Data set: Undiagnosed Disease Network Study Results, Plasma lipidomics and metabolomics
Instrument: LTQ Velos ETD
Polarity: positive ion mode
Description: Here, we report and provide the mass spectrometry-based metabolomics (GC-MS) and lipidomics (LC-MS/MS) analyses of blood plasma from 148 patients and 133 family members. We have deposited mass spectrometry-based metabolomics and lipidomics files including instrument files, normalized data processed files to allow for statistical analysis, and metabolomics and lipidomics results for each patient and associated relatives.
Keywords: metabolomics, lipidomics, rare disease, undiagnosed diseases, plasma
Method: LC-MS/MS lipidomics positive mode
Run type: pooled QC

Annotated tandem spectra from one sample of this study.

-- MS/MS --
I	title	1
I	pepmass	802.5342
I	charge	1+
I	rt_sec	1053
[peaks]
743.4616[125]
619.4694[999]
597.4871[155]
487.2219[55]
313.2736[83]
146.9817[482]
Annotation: Likely formula C44H78NO8P ([M+Na]+, ion C44H78NNaO8P+). Class: Glycerophospholipids. Confidence 0.99.
Peak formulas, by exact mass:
- 743.4616 C41H69NaO8P+ (C3H9N lost)
- 487.2219 C25H37NaO6P+
- 313.2736 C19H37O3+
- 146.9817 C2H5NaO4P+

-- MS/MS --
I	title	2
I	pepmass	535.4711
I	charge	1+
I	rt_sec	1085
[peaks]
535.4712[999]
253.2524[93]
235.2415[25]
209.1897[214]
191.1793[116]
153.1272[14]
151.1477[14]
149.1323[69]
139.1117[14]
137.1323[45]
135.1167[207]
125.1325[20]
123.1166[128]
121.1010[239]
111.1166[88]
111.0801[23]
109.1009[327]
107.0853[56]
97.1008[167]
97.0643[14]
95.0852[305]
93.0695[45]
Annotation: The ion is C34H63O4+. Class: Glycerolipids. Confidence 0.95.
Peak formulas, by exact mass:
- 535.4712 C34H63O4+ precursor
- 253.2524 C17H33O+
- 235.2415 C17H31+
- 209.1897 C14H25O+
- 191.1793 C14H23+
- 153.1272 C10H17O+
- 151.1477 C11H19+
- 149.1323 C11H17+
- 139.1117 C9H15O+
- 137.1323 C10H17+
- 135.1167 C10H15+
- 125.1325 C9H17+
- 123.1166 C9H15+
- 121.1010 C9H13+
- 111.1166 C8H15+
- 111.0801 C7H11O+
- 109.1009 C8H13+
- 107.0853 C8H11+
- 97.1008 C7H13+
- 97.0643 C6H9O+
- 95.0852 C7H11+
- 93.0695 C7H9+

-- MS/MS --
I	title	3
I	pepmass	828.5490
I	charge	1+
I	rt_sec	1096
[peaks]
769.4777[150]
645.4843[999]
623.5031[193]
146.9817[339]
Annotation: Likely formula C46H80NO8P ([M+Na]+, ion C46H80NNaO8P+). Class: Glycerophospholipids. Confidence 0.98.
Peak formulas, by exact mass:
- 769.4777 C43H71NaO8P+ (C3H9N lost)
- 146.9817 C2H5NaO4P+

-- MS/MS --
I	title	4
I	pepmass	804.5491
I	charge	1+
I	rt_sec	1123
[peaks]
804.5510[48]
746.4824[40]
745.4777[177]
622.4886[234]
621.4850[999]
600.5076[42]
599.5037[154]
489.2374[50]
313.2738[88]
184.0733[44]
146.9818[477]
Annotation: Likely formula C44H80NO8P ([M+Na]+, ion C44H80NNaO8P+). Class: Glycerophospholipids. Confidence 0.95.
Peak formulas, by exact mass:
- 804.5510 C44H80NNaO8P+ precursor
- 745.4777 C41H71NaO8P+ (C3H9N lost)
- 599.5037 C39H67O4+
- 489.2374 C25H39NaO6P+
- 313.2738 C19H37O3+
- 146.9818 C2H5NaO4P+

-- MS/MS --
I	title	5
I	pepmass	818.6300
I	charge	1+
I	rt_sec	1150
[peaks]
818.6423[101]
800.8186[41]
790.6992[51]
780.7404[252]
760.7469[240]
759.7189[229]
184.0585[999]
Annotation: Unassigned.

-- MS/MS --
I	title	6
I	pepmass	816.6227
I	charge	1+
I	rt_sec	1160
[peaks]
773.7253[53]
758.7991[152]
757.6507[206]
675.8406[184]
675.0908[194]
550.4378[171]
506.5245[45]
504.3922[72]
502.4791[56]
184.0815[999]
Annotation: Not annotated.

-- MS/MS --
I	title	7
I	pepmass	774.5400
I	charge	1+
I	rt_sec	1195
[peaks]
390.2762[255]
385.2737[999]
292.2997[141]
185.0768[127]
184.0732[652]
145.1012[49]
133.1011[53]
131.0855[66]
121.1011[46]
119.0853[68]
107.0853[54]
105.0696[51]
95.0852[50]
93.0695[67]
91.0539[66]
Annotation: The ion is C45H77NO7P+. Class: Glycerophospholipids. Confidence 1.00.
Peak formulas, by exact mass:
- 390.2762 C20H41NO4P+
- 385.2737 C25H37O3+
- 292.2997 C20H38N+
- 184.0732 C5H15NO4P+
- 145.1012 C11H13+
- 133.1011 C10H13+
- 131.0855 C10H11+
- 121.1011 C9H13+
- 119.0853 C9H11+
- 107.0853 C8H11+
- 105.0696 C8H9+
- 95.0852 C7H11+
- 93.0695 C7H9+
- 91.0539 C7H7+

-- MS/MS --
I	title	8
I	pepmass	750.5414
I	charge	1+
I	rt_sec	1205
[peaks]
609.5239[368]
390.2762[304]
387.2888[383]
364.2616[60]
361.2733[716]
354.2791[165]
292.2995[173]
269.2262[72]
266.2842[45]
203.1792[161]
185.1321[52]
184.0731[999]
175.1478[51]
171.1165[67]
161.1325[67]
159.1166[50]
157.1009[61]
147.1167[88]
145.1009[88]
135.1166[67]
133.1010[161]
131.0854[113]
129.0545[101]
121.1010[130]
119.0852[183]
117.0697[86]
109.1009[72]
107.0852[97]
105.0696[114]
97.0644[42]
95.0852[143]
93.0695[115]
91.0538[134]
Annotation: The ion is C43H77NO7P+. Class: Glycerophospholipids. Confidence 0.99.
Peak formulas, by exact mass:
- 609.5239 C41H69O3+
- 390.2762 C20H41NO4P+
- 387.2888 C25H39O3+
- 361.2733 C23H37O3+
- 354.2791 C24H36NO+
- 292.2995 C20H38N+
- 269.2262 C20H29+
- 266.2842 C18H36N+
- 203.1792 C15H23+
- 185.1321 C14H17+
- 184.0731 C5H15NO4P+
- 175.1478 C13H19+
- 171.1165 C13H15+
- 161.1325 C12H17+
- 159.1166 C12H15+
- 157.1009 C12H13+
- 147.1167 C11H15+
- 145.1009 C11H13+
- 135.1166 C10H15+
- 133.1010 C10H13+
- 131.0854 C10H11+
- 129.0545 C6H9O3+
- 121.1010 C9H13+
- 119.0852 C9H11+
- 117.0697 C9H9+
- 109.1009 C8H13+
- 107.0852 C8H11+
- 105.0696 C8H9+
- 97.0644 C6H9O+
- 95.0852 C7H11+
- 93.0695 C7H9+
- 91.0538 C7H7+

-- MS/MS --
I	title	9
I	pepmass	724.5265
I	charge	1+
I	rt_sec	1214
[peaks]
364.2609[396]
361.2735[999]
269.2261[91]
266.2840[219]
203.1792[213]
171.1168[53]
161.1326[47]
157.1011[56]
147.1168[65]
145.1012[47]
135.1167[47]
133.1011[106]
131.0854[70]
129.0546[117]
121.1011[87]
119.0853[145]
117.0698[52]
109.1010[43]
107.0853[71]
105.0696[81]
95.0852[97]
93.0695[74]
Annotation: The ion is C41H75NO7P+. Class: Glycerophospholipids. Confidence 1.00.
Peak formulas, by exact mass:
- 364.2609 C18H39NO4P+
- 361.2735 C23H37O3+
- 269.2261 C20H29+
- 266.2840 C18H36N+
- 203.1792 C15H23+
- 171.1168 C13H15+
- 161.1326 C12H17+
- 157.1011 C12H13+
- 147.1168 C11H15+
- 145.1012 C11H13+
- 135.1167 C10H15+
- 133.1011 C10H13+
- 131.0854 C10H11+
- 129.0546 C6H9O3+
- 121.1011 C9H13+
- 119.0853 C9H11+
- 117.0698 C9H9+
- 109.1010 C8H13+
- 107.0853 C8H11+
- 105.0696 C8H9+
- 95.0852 C7H11+
- 93.0695 C7H9+

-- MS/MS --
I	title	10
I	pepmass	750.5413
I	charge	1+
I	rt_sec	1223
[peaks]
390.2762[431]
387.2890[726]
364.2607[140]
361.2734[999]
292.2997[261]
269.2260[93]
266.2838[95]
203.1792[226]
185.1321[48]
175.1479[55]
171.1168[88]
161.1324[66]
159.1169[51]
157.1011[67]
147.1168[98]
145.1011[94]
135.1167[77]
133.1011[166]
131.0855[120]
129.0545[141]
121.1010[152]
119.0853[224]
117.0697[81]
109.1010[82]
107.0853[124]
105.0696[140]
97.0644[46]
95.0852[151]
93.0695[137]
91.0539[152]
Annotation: The ion is C43H77NO7P+. Class: Glycerophospholipids. Confidence 1.00.
Peak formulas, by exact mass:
- 390.2762 C20H41NO4P+
- 387.2890 C25H39O3+
- 364.2607 C18H39NO4P+
- 361.2734 C23H37O3+
- 292.2997 C20H38N+
- 269.2260 C20H29+
- 266.2838 C18H36N+
- 203.1792 C15H23+
- 185.1321 C14H17+
- 175.1479 C13H19+
- 171.1168 C13H15+
- 161.1324 C12H17+
- 159.1169 C12H15+
- 157.1011 C12H13+
- 147.1168 C11H15+
- 145.1011 C11H13+
- 135.1167 C10H15+
- 133.1011 C10H13+
- 131.0855 C10H11+
- 129.0545 C6H9O3+
- 121.1010 C9H13+
- 119.0853 C9H11+
- 117.0697 C9H9+
- 109.1010 C8H13+
- 107.0853 C8H11+
- 105.0696 C8H9+
- 97.0644 C6H9O+
- 95.0852 C7H11+
- 93.0695 C7H9+
- 91.0539 C7H7+

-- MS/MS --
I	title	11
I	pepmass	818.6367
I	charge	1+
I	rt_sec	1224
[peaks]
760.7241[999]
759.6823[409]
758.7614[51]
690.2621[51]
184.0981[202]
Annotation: Unknown.

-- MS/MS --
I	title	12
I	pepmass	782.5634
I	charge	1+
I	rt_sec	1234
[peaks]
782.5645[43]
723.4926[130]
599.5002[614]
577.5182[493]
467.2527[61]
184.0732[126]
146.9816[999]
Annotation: [M+Na]+ of PC 34:1, C42H82NO8P. Confidence 0.97.
Peak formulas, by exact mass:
- 782.5645 C42H82NNaO8P+ precursor
- 723.4926 C39H73NaO8P+ (C3H9N lost)
- 467.2527 C23H41NaO6P+
- 146.9816 C2H5NaO4P+
